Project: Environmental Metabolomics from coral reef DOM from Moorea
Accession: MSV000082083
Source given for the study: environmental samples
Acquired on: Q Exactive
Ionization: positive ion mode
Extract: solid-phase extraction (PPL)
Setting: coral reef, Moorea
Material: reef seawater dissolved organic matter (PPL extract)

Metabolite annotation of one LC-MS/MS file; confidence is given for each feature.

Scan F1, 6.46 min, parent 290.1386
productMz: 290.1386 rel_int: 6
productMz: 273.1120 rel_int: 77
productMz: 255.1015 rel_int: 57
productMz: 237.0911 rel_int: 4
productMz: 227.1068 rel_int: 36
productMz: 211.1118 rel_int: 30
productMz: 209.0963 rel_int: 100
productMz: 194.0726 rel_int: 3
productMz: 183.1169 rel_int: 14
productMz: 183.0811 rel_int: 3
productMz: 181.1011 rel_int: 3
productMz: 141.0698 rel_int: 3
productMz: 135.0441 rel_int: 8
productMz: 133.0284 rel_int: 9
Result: Ion C16H20NO4+, likely [M+NH4]+ of C16H16O4; structure open.
Fragment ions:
m/z 133.0284 C8H5O2+
m/z 135.0441 C8H7O2+
m/z 183.1169 C14H15+
m/z 209.0963 C15H13O+ (loss of CH7NO3)
m/z 211.1118 C15H15O+ (loss of CH5NO3)
m/z 227.1068 C15H15O2+ (loss of CH5NO2)
m/z 237.0911 C16H13O2+ (loss of 2 H2O + NH3)
m/z 255.1015 C16H15O3+ (loss of H2O + NH3)
m/z 273.1120 C16H17O4+ (loss of NH3)
m/z 290.1386 C16H20NO4+ (precursor)

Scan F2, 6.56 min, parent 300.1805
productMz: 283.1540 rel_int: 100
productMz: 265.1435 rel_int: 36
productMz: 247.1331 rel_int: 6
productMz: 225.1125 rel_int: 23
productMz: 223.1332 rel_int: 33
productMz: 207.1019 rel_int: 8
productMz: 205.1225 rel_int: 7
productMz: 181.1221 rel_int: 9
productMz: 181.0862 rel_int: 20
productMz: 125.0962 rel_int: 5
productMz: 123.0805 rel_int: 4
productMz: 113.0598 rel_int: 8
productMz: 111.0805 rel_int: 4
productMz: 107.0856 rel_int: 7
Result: Ion C15H26NO5+, likely [M+NH4]+ of C15H22O5; structure open.
Fragment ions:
m/z 107.0856 C8H11+
m/z 111.0805 C7H11O+
m/z 113.0598 C6H9O2+
m/z 123.0805 C8H11O+
m/z 125.0962 C8H13O+
m/z 181.0862 C10H13O3+
m/z 181.1221 C11H17O2+
m/z 205.1225 C13H17O2+ (loss of C2H9NO3)
m/z 207.1019 C12H15O3+ (loss of C3H11NO2)
m/z 223.1332 C13H19O3+ (loss of C2H7NO2)
m/z 225.1125 C12H17O4+ (loss of C3H9NO)
m/z 247.1331 C15H19O3+ (loss of 2 H2O + NH3)
m/z 265.1435 C15H21O4+ (loss of H2O + NH3)
m/z 283.1540 C15H23O5+ (loss of NH3)

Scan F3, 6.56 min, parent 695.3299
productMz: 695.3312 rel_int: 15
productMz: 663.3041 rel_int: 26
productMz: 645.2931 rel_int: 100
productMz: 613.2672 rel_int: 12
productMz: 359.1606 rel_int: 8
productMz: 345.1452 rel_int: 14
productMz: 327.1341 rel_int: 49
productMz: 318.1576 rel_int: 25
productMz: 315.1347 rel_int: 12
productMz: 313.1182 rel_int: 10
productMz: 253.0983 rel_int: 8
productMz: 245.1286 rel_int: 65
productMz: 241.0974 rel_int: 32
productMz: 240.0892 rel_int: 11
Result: Unknown.

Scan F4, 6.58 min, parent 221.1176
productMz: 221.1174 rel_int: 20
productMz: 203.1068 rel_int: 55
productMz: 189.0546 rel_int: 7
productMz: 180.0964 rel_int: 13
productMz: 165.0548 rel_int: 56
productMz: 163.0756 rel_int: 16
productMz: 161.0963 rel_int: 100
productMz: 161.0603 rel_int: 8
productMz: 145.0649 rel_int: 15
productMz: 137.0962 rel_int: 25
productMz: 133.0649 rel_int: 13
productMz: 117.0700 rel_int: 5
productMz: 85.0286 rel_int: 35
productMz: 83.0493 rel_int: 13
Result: The ion is C13H17O3+.
Fragment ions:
m/z 83.0493 C5H7O+
m/z 85.0286 C4H5O2+
m/z 117.0700 C9H9+
m/z 133.0649 C9H9O+ (loss of C4H8O2)
m/z 137.0962 C9H13O+ (loss of C4H4O2)
m/z 145.0649 C10H9O+ (loss of C3H8O2)
m/z 161.0603 C10H9O2+ (loss of C3H8O)
m/z 161.0963 C11H13O+ (loss of C2H4O2)
m/z 163.0756 C10H11O2+ (loss of C3H6O)
m/z 165.0548 C9H9O3+ (loss of C4H8)
m/z 203.1068 C13H15O2+ (loss of H2O)
m/z 221.1174 C13H17O3+ (precursor)

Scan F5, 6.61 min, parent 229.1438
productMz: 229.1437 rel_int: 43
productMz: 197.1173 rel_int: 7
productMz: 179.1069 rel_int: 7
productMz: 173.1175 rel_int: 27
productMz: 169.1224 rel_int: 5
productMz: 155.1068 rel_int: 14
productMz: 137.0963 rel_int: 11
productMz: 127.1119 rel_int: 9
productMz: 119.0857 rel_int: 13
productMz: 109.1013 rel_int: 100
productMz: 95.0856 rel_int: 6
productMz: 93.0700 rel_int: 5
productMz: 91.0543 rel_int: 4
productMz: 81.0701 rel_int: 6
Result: The ion is C12H21O4+.
Fragment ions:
m/z 81.0701 C6H9+
m/z 91.0543 C7H7+
m/z 93.0700 C7H9+
m/z 95.0856 C7H11+
m/z 109.1013 C8H13+
m/z 119.0857 C9H11+
m/z 127.1119 C8H15O+
m/z 137.0963 C9H13O+ (loss of C3H8O3)
m/z 155.1068 C9H15O2+ (loss of C3H6O2)
m/z 169.1224 C10H17O2+ (loss of C2H4O2)
m/z 173.1175 C9H17O3+ (loss of C3H4O)
m/z 179.1069 C11H15O2+ (loss of CH6O2)
m/z 197.1173 C11H17O3+ (loss of CH4O)
m/z 229.1437 C12H21O4+ (precursor)

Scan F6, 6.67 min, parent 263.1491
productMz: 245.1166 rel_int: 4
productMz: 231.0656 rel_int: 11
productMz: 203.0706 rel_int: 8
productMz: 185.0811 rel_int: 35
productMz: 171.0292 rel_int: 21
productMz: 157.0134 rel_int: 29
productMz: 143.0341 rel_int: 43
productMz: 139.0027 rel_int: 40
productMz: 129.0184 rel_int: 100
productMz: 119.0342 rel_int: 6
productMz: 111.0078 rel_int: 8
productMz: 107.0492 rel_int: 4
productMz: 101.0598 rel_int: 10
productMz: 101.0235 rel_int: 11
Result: Ion C12H23O6+, likely [M+H]+ of C12H22O6; structure open.
Fragment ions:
m/z 101.0235 C4H5O3+
m/z 101.0598 C5H9O2+
m/z 107.0492 C7H7O+
m/z 111.0078 C5H3O3+
m/z 119.0342 C4H7O4+
m/z 129.0184 C5H5O4+
m/z 143.0341 C6H7O4+
m/z 185.0811 C9H13O4+ (loss of C3H10O2)

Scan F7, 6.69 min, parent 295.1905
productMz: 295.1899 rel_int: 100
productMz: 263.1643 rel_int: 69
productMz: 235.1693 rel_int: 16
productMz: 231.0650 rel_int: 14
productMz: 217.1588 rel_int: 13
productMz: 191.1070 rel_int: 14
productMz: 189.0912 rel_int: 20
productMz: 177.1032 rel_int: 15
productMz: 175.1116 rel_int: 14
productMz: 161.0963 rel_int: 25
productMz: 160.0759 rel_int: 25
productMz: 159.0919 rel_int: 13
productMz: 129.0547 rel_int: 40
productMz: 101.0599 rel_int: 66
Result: The ion is C17H27O4+.
Fragment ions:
m/z 101.0599 C5H9O2+
m/z 129.0547 C6H9O3+
m/z 161.0963 C11H13O+
m/z 175.1116 C12H15O+
m/z 191.1070 C12H15O2+
m/z 217.1588 C15H21O+ (loss of C2H6O3)
m/z 235.1693 C15H23O2+ (loss of C2H4O2)
m/z 263.1643 C16H23O3+ (loss of CH4O)
m/z 295.1899 C17H27O4+ (precursor)

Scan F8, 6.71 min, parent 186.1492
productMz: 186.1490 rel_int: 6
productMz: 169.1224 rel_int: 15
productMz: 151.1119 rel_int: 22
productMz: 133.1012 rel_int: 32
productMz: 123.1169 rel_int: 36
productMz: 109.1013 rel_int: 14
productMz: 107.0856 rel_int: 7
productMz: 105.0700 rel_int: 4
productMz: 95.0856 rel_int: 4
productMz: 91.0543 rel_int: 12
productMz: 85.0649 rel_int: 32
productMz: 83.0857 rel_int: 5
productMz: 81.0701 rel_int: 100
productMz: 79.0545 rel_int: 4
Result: The ion is C10H20NO2+.
Fragment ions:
m/z 79.0545 C6H7+
m/z 81.0701 C6H9+
m/z 83.0857 C6H11+
m/z 85.0649 C5H9O+
m/z 91.0543 C7H7+ (loss of C3H13NO2)
m/z 105.0700 C8H9+ (loss of C2H11NO2)
m/z 107.0856 C8H11+ (loss of C2H9NO2)
m/z 109.1013 C8H13+ (loss of C2H7NO2)
m/z 123.1169 C9H15+ (loss of CH5NO2)
m/z 133.1012 C10H13+ (loss of 2 H2O + NH3)
m/z 151.1119 C10H15O+ (loss of H2O + NH3)
m/z 169.1224 C10H17O2+ (loss of NH3)
m/z 186.1490 C10H20NO2+ (precursor)

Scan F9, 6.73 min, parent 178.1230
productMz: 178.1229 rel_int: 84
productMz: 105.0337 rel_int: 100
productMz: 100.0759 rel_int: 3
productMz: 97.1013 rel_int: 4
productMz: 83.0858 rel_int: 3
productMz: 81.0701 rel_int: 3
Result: The ion is C11H16NO+.
Fragment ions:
m/z 97.1013 C7H13+ (loss of C4H3NO)
m/z 105.0337 C7H5O+ (loss of C4H11N)
m/z 178.1229 C11H16NO+ (precursor)

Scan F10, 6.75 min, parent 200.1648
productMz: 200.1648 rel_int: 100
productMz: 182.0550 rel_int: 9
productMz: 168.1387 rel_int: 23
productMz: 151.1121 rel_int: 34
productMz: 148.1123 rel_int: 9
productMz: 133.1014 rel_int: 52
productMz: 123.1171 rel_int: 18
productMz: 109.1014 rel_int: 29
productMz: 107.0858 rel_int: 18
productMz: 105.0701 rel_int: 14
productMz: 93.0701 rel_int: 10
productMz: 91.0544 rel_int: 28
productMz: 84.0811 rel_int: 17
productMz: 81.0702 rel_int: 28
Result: The ion is C11H22NO2+.
Fragment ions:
m/z 81.0702 C6H9+
m/z 84.0811 C5H10N+
m/z 91.0544 C7H7+
m/z 93.0701 C7H9+
m/z 105.0701 C8H9+ (loss of C3H13NO2)
m/z 107.0858 C8H11+ (loss of C3H11NO2)
m/z 109.1014 C8H13+ (loss of C3H9NO2)
m/z 123.1171 C9H15+ (loss of C2H7NO2)
m/z 133.1014 C10H13+ (loss of CH9NO2)
m/z 148.1123 C10H14N+ (loss of CH8O2)
m/z 151.1121 C10H15O+ (loss of CH7NO)
m/z 168.1387 C10H18NO+ (loss of CH4O)
m/z 200.1648 C11H22NO2+ (precursor)

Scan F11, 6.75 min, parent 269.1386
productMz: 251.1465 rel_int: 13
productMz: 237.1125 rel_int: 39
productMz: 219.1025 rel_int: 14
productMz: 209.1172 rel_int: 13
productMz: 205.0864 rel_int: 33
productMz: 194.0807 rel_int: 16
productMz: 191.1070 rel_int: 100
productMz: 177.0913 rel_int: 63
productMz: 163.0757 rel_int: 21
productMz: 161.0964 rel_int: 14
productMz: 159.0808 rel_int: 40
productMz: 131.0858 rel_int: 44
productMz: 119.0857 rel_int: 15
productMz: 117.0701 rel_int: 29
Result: Ion C14H21O5+, likely [M+H]+ of C14H20O5; structure open.
Fragment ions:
m/z 117.0701 C9H9+
m/z 119.0857 C9H11+
m/z 131.0858 C10H11+
m/z 159.0808 C11H11O+
m/z 161.0964 C11H13O+
m/z 163.0757 C10H11O2+
m/z 177.0913 C11H13O2+ (loss of C3H8O3)
m/z 191.1070 C12H15O2+ (loss of C2H6O3)
m/z 205.0864 C12H13O3+ (loss of C2H8O2)
m/z 209.1172 C12H17O3+ (loss of C2H4O2)
m/z 219.1025 C13H15O3+ (loss of CH6O2)
m/z 237.1125 C13H17O4+ (loss of CH4O)

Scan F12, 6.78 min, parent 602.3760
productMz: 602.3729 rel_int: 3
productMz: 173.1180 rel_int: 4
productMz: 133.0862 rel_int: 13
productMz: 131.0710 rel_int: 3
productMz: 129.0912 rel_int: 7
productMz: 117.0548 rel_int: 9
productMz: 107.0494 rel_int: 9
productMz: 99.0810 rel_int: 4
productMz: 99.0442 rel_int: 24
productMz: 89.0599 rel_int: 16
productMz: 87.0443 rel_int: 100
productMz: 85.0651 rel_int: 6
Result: Ion C27H56NO13+, likely [M+NH4]+ of C27H52O13; structure open.
Structure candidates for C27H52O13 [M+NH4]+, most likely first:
C=CCOCCOCCOCCOCCOCCOCCOCCOCCOCCOCCOCCOC(C)=O, p=0.16
C#CCOCCOCCOCCOCCOCCOCCOCCOCCOCCOCCOCCOCCO, p=0.08
C=CCOCCOCCOCCOCCOCCOCCOCCOCCOCCOCCOCCC(=O)OC, p=0.05
none of these, p=0.71
Fragment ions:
m/z 85.0651 C5H9O+
m/z 87.0443 C4H7O2+
m/z 89.0599 C4H9O2+
m/z 99.0442 C5H7O2+
m/z 107.0494 C7H7O+
m/z 117.0548 C5H9O3+
m/z 129.0912 C7H13O2+
m/z 133.0862 C6H13O3+
m/z 602.3729 C27H56NO13+ (precursor)

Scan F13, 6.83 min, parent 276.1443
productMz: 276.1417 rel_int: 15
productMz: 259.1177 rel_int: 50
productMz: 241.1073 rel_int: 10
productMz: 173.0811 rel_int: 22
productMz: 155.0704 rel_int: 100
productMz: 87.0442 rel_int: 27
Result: The ion is C12H22NO6+.
Fragment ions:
m/z 87.0442 C4H7O2+
m/z 155.0704 C8H11O3+
m/z 173.0811 C8H13O4+
m/z 241.1073 C12H17O5+ (loss of H2O + NH3)
m/z 259.1177 C12H19O6+ (loss of NH3)
m/z 276.1417 C12H22NO6+ (precursor)

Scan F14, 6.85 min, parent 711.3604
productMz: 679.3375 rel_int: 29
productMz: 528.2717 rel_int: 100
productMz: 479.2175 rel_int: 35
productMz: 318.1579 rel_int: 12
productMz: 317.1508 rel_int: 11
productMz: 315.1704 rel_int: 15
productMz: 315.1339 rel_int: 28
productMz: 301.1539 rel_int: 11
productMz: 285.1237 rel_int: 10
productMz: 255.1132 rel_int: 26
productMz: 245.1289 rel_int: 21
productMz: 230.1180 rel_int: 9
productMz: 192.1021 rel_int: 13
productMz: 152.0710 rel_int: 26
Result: No annotation.

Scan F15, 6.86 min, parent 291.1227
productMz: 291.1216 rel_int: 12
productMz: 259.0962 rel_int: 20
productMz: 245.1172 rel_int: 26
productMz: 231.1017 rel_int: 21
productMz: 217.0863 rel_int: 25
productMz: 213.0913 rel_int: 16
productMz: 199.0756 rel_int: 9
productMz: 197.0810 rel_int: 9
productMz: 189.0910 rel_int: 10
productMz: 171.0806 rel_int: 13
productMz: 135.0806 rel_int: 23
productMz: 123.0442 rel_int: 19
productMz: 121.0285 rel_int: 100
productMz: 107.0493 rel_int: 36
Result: Ion C16H19O5+, likely [M+H]+ of C16H18O5; structure open.
Fragment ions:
m/z 107.0493 C7H7O+
m/z 121.0285 C7H5O2+
m/z 123.0442 C7H7O2+
m/z 135.0806 C9H11O+
m/z 171.0806 C12H11O+
m/z 189.0910 C12H13O2+
m/z 197.0810 C10H13O4+ (loss of C6H6O)
m/z 199.0756 C13H11O2+ (loss of C3H8O3)
m/z 213.0913 C14H13O2+ (loss of C2H6O3)
m/z 217.0863 C13H13O3+ (loss of C3H6O2)
m/z 231.1017 C14H15O3+ (loss of C2H4O2)
m/z 245.1172 C15H17O3+ (loss of CH2O2)
m/z 259.0962 C15H15O4+ (loss of CH4O)
m/z 291.1216 C16H19O5+ (precursor)

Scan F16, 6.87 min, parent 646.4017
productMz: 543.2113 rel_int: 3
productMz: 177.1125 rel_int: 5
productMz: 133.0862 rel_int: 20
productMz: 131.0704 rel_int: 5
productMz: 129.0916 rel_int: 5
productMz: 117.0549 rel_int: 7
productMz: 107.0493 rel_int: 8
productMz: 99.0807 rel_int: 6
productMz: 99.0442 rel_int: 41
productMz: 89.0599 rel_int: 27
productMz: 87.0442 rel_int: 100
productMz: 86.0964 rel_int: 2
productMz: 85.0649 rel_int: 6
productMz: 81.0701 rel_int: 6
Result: Ion C29H60NO14+, likely [M+NH4]+ of C29H56O14; structure open.
Structure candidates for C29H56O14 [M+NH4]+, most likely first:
C#CCOCCOCCOCCOCCOCCOCCOCCOCCOCCOCCOCCOCCOCCO, p=0.21
none of these, p=0.79
Fragment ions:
m/z 81.0701 C6H9+
m/z 85.0649 C5H9O+
m/z 87.0442 C4H7O2+
m/z 89.0599 C4H9O2+
m/z 99.0442 C5H7O2+
m/z 99.0807 C6H11O+
m/z 107.0493 C7H7O+
m/z 117.0549 C5H9O3+
m/z 129.0916 C7H13O2+
m/z 131.0704 C6H11O3+
m/z 133.0862 C6H13O3+
m/z 177.1125 C8H17O4+

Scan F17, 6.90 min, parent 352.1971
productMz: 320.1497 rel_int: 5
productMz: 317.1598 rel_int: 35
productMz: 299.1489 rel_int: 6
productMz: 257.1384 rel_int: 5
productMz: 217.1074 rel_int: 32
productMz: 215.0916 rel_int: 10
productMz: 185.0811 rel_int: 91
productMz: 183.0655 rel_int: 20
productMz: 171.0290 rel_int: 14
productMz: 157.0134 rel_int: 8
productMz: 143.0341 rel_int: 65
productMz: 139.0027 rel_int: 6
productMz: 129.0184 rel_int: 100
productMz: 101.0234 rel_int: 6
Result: Ion C15H30NO8+, likely [M+NH4]+ of C15H26O8; structure open. Likely class: Carboxylic acids and derivatives.
Fragment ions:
m/z 101.0234 C4H5O3+
m/z 129.0184 C5H5O4+
m/z 143.0341 C6H7O4+
m/z 157.0134 C6H5O5+
m/z 171.0290 C7H7O5+
m/z 183.0655 C9H11O4+
m/z 185.0811 C9H13O4+
m/z 217.1074 C10H17O5+
m/z 257.1384 C13H21O5+ (loss of C2H9NO3)
m/z 299.1489 C15H23O6+ (loss of 2 H2O + NH3)
m/z 317.1598 C15H25O7+ (loss of H2O + NH3)

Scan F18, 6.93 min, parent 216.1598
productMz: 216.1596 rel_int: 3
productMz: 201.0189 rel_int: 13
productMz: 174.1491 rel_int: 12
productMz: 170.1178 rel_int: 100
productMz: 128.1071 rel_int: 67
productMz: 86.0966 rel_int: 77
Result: [M+H]+ of C11H21NO3: Ethyl 3-(N-butylacetamido)propionate, CCCCN(CCC(=O)OCC)C(C)=O. Likely class: Carboxylic acids and derivatives.
Structure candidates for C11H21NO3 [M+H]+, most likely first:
Ethyl 3-(N-butylacetamido)propionate, CCCCN(CCC(=O)OCC)C(C)=O, p=0.96
none of these, p=0.04
Fragment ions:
m/z 86.0966 C5H12N+
m/z 128.1071 C7H14NO+ (*CN(CCCC)C(C)=O)
m/z 170.1178 C9H16NO2+ (loss of C2H6O)
m/z 174.1491 C9H20NO2+ (loss of C2H2O)
m/z 216.1596 C11H22NO3+ (precursor)

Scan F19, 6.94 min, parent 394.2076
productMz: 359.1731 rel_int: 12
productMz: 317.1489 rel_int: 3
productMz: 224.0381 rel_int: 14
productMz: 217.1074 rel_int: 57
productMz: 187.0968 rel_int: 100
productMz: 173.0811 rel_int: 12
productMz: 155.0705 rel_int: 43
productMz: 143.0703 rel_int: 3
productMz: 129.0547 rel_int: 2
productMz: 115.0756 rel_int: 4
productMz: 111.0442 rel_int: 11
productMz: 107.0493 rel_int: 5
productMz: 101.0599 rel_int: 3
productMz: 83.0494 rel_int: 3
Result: Ion C17H32NO9+, likely [M+NH4]+ of C17H28O9; structure open. Likely class: Carboxylic acids and derivatives.
Structure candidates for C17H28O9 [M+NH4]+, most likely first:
COC(=O)CCCCC(=O)OCCOCCOC(=O)CCCCC(=O)O (in silico), p=0.14
none of these, p=0.86
Fragment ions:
m/z 107.0493 C7H7O+
m/z 111.0442 C6H7O2+
m/z 155.0705 C8H11O3+
m/z 173.0811 C8H13O4+
m/z 187.0968 C9H15O4+
m/z 217.1074 C10H17O5+

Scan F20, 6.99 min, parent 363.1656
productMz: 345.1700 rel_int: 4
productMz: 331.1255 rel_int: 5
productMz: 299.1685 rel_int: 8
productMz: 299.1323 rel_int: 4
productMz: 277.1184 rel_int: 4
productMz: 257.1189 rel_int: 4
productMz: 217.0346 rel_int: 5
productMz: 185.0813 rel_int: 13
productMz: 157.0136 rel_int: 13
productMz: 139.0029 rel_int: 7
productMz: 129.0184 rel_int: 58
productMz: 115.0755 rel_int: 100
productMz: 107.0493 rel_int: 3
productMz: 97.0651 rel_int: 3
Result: Ion C16H27O9+, likely [M+H]+ of C16H26O9; structure open. Likely class: Carboxylic acids and derivatives.
Fragment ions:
m/z 115.0755 C6H11O2+
m/z 129.0184 C5H5O4+
m/z 157.0136 C6H5O5+
m/z 185.0813 C9H13O4+
m/z 217.0346 C8H9O7+

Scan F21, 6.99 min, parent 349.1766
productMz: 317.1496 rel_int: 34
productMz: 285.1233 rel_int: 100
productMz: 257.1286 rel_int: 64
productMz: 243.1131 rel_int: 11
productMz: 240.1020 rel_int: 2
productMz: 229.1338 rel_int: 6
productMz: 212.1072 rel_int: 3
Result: Ion C18H25N2O5+, likely [M+H]+ of C18H24N2O5; structure open.
Fragment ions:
m/z 229.1338 C14H17N2O+
m/z 243.1131 C14H15N2O2+
m/z 257.1286 C15H17N2O2+ (loss of C3H8O3)
m/z 285.1233 C16H17N2O3+ (loss of C2H8O2)
m/z 317.1496 C17H21N2O4+ (loss of CH4O)

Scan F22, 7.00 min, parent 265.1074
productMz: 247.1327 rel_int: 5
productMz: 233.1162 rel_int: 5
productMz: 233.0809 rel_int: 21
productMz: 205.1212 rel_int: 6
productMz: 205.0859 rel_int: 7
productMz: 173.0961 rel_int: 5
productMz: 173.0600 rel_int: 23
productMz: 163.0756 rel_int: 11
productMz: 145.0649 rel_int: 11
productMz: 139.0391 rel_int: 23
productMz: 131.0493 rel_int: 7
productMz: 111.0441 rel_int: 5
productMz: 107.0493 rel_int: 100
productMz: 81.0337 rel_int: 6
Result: The ion is C14H17O5+.
Fragment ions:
m/z 81.0337 C5H5O+
m/z 107.0493 C7H7O+
m/z 111.0441 C6H7O2+
m/z 131.0493 C9H7O+
m/z 139.0391 C7H7O3+
m/z 145.0649 C10H9O+
m/z 163.0756 C10H11O2+
m/z 173.0600 C11H9O2+ (loss of C3H8O3)
m/z 173.0961 C12H13O+ (loss of C2H4O4)
m/z 205.0859 C12H13O3+ (loss of C2H4O2)
m/z 233.0809 C13H13O4+ (loss of CH4O)

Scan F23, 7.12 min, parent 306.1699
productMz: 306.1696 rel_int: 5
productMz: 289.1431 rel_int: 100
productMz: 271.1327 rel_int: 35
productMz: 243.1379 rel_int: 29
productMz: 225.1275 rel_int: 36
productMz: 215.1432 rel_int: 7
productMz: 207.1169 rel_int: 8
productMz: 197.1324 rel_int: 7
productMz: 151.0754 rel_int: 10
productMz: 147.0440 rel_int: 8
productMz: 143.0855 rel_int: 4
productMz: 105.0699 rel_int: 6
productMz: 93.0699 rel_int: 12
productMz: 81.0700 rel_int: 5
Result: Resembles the [M+NH4]+ spectrum of 11a-Hydroxy-4,4,9-trimethyl-9-vinyl-1,2,3,4,9,10,11,11a-octahydrodibenzo[c,e]oxepine-5,7-dione (C=CC1(C)C=C2C(=O)OC(=O)C3=C(CCCC3(C)C)C2(O)CC1, m/z 334.2013); the precursor differs by -C2H4. Ion C17H24NO4+, neutral C17H20O4. The formula is firmer than the structure.
Fragment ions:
m/z 93.0699 C7H9+
m/z 105.0699 C8H9+
m/z 143.0855 C11H11+
m/z 197.1324 C15H17+
m/z 207.1169 C16H15+ (loss of CH9NO4)
m/z 225.1275 C16H17O+ (loss of CH7NO3)
m/z 243.1379 C16H19O2+ (loss of CH5NO2)
m/z 271.1327 C17H19O3+ (loss of H2O + NH3)
m/z 289.1431 C17H21O4+ (loss of NH3)
m/z 306.1696 C17H24NO4+ (precursor)

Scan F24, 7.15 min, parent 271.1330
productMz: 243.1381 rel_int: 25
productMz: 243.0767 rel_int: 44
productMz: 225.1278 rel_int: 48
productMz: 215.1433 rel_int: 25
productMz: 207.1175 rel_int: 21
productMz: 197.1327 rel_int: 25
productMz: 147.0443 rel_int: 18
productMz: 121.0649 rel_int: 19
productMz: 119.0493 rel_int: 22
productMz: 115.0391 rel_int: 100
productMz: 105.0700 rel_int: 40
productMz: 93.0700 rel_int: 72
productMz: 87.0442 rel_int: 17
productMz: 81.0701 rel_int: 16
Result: The ion is C17H19O3+. Possibly an in-source product of F23.
Fragment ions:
m/z 81.0701 C6H9+
m/z 87.0442 C4H7O2+
m/z 93.0700 C7H9+
m/z 105.0700 C8H9+
m/z 115.0391 C5H7O3+
m/z 119.0493 C8H7O+
m/z 121.0649 C8H9O+
m/z 147.0443 C9H7O2+
m/z 197.1327 C15H17+ (loss of C2H2O3)
m/z 207.1175 C16H15+ (loss of CH2O2 + H2O)
m/z 215.1433 C15H19O+ (loss of C2O2)
m/z 225.1278 C16H17O+ (loss of CH2O2)
m/z 243.1381 C16H19O2+ (loss of CO)

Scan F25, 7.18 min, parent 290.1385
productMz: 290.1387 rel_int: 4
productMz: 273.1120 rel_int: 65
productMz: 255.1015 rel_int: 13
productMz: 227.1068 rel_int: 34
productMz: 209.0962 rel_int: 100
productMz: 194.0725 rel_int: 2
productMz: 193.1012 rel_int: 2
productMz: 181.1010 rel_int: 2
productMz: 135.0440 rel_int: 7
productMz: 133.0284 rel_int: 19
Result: The ion is C16H20NO4+.
Fragment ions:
m/z 133.0284 C8H5O2+
m/z 135.0440 C8H7O2+
m/z 209.0962 C15H13O+ (loss of CH7NO3)
m/z 227.1068 C15H15O2+ (loss of CH5NO2)
m/z 255.1015 C16H15O3+ (loss of H2O + NH3)
m/z 273.1120 C16H17O4+ (loss of NH3)
m/z 290.1387 C16H20NO4+ (precursor)

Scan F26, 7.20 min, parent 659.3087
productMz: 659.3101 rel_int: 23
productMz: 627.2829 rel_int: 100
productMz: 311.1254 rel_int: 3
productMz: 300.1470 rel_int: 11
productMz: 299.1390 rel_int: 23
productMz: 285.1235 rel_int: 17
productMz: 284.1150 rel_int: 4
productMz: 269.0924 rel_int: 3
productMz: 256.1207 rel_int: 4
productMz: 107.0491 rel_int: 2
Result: Unknown.

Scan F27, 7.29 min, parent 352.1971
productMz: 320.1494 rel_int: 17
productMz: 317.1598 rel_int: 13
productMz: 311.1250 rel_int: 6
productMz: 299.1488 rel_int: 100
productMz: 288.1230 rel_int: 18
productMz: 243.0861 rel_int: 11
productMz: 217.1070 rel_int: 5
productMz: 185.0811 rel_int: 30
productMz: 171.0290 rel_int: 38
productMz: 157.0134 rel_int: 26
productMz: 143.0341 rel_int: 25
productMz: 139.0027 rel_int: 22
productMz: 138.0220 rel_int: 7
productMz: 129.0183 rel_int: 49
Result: Ion C15H30NO8+, likely [M+NH4]+ of C15H26O8; structure open. Likely class: Carboxylic acids and derivatives.
Fragment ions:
m/z 129.0183 C5H5O4+
m/z 143.0341 C6H7O4+
m/z 157.0134 C6H5O5+
m/z 171.0290 C7H7O5+
m/z 185.0811 C9H13O4+
m/z 217.1070 C10H17O5+
m/z 299.1488 C15H23O6+ (loss of 2 H2O + NH3)
m/z 317.1598 C15H25O7+ (loss of H2O + NH3)

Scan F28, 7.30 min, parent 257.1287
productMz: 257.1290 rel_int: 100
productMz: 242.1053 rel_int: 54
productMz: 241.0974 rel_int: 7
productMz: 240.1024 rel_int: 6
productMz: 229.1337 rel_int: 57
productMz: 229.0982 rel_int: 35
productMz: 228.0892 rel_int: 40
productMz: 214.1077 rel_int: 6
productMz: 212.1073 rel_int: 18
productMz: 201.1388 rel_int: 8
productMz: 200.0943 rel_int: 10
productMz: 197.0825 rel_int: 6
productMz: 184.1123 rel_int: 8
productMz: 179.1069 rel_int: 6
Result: The ion is C15H17N2O2+.
Fragment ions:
m/z 179.1069 C11H15O2+ (loss of C4H2N2)
m/z 184.1123 C13H14N+ (loss of C2H3NO2)
m/z 200.0943 C12H12N2O+•
m/z 201.1388 C13H17N2+ (loss of C2O2)
m/z 212.1073 C14H14NO+ (loss of CH3NO)
m/z 228.0892 C13H12N2O2+•
m/z 229.0982 C13H13N2O2+ (loss of C2H4)
m/z 229.1337 C14H17N2O+ (loss of CO)
m/z 240.1024 C15H14NO2+ (loss of NH3)
m/z 241.0974 C14H13N2O2+ (loss of CH4)
m/z 242.1053 C14H14N2O2+•
m/z 257.1290 C15H17N2O2+ (precursor)

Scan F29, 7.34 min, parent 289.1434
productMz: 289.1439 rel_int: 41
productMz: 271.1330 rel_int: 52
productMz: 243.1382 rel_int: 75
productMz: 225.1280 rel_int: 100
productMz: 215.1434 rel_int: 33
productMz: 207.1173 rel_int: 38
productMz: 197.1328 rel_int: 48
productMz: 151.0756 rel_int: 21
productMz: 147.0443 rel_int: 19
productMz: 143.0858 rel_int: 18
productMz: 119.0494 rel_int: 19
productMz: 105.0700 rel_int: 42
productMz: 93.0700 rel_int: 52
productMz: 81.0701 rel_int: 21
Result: The ion is C17H21O4+.
Fragment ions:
m/z 81.0701 C6H9+
m/z 93.0700 C7H9+
m/z 105.0700 C8H9+
m/z 119.0494 C8H7O+
m/z 143.0858 C11H11+
m/z 147.0443 C9H7O2+
m/z 151.0756 C9H11O2+
m/z 197.1328 C15H17+ (loss of C2H4O4)
m/z 207.1173 C16H15+ (loss of CH6O4)
m/z 215.1434 C15H19O+ (loss of C2H2O3)
m/z 225.1280 C16H17O+ (loss of CH2O2 + H2O)
m/z 243.1382 C16H19O2+ (loss of CH2O2)
m/z 271.1330 C17H19O3+ (loss of H2O)
m/z 289.1439 C17H21O4+ (precursor)

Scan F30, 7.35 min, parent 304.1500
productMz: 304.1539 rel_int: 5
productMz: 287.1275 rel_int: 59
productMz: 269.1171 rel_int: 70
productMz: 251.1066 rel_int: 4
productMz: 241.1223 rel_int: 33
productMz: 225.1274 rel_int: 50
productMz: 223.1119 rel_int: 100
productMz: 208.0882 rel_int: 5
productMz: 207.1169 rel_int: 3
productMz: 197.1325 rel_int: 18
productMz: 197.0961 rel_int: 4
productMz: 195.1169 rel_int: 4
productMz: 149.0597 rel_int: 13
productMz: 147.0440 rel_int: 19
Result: Unassigned.

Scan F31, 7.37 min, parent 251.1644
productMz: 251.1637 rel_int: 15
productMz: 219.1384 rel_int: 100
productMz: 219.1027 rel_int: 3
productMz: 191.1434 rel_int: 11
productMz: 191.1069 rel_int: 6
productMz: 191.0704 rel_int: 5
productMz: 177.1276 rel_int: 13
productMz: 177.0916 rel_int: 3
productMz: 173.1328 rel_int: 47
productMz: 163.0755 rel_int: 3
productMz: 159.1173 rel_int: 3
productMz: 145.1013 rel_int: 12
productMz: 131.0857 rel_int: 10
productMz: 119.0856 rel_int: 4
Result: Ion C15H23O3+, likely [M+H]+ of C15H22O3; structure open.
Fragment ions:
m/z 131.0857 C10H11+
m/z 145.1013 C11H13+
m/z 173.1328 C13H17+ (loss of C2H6O3)
m/z 177.1276 C12H17O+ (loss of C3H6O2)
m/z 191.1069 C12H15O2+ (loss of C3H8O)
m/z 191.1434 C13H19O+ (loss of C2H4O2)
m/z 219.1384 C14H19O2+ (loss of CH4O)
m/z 251.1637 C15H23O3+ (precursor)

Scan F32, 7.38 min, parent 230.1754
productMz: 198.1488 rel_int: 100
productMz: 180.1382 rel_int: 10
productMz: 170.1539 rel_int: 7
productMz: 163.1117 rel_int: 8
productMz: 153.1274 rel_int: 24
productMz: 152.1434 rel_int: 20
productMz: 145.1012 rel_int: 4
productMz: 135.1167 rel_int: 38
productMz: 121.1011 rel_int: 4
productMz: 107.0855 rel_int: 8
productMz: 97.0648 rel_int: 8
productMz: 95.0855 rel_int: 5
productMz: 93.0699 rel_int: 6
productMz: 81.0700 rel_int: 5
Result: Ion C12H24NO3+, likely [M+H]+ of C12H23NO3; structure open. Likely class: Fatty Acyls.
Fragment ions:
m/z 81.0700 C6H9+
m/z 93.0699 C7H9+
m/z 95.0855 C7H11+
m/z 97.0648 C6H9O+
m/z 107.0855 C8H11+
m/z 135.1167 C10H15+ (loss of C2H9NO3)
m/z 152.1434 C10H18N+ (loss of C2H6O3)
m/z 153.1274 C10H17O+ (loss of C2H7NO2)
m/z 163.1117 C11H15O+ (loss of CH9NO2)
m/z 170.1539 C10H20NO+ (loss of C2H4O2)
m/z 180.1382 C11H18NO+ (loss of CH6O2)
m/z 198.1488 C11H20NO2+ (loss of CH4O)

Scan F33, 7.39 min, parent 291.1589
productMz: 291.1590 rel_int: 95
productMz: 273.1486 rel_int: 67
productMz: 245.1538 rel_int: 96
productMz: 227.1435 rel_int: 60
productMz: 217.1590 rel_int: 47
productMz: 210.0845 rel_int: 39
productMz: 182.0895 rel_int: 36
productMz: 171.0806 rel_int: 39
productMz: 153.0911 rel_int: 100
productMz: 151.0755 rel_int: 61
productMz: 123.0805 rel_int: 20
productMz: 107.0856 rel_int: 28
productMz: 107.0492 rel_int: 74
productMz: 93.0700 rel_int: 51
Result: The ion is C17H23O4+.
Fragment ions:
m/z 93.0700 C7H9+
m/z 107.0492 C7H7O+
m/z 107.0856 C8H11+
m/z 123.0805 C8H11O+
m/z 151.0755 C9H11O2+
m/z 153.0911 C9H13O2+
m/z 171.0806 C12H11O+
m/z 217.1590 C15H21O+ (loss of C2H2O3)
m/z 227.1435 C16H19O+ (loss of CH2O2 + H2O)
m/z 245.1538 C16H21O2+ (loss of CH2O2)
m/z 273.1486 C17H21O3+ (loss of H2O)
m/z 291.1590 C17H23O4+ (precursor)
